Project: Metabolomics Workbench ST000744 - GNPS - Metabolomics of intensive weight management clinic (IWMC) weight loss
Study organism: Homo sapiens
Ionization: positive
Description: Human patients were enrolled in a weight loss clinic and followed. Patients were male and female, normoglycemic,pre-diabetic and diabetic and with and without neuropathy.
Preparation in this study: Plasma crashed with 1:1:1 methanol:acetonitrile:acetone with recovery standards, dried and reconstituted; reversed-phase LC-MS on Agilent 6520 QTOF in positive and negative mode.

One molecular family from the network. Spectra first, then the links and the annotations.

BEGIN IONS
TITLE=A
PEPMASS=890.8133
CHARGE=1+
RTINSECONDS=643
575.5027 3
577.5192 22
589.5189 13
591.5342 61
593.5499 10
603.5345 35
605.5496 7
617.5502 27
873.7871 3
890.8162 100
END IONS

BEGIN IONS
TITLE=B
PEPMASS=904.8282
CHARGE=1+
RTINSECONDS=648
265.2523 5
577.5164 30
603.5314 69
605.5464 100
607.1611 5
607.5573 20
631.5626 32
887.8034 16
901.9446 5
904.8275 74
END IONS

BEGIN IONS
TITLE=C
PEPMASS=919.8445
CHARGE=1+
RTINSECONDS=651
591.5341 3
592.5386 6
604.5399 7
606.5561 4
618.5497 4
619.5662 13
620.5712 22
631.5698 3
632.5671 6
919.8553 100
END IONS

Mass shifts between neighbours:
B = A +CH2 (14.0150)
C = A +CH3N (29.0312)

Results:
A: Lipid: TG 53:2 (C56H104O6, [M+NH4]+).
B: The ion is C57H110NO6+.
C: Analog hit: TG 53:2 | [M+NH4]+ | delta +29.0265 | +CH3N. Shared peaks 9, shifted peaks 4. Likely C57H107NO6, observed as [M+NH4]+. Treat the relationship as a lead only.
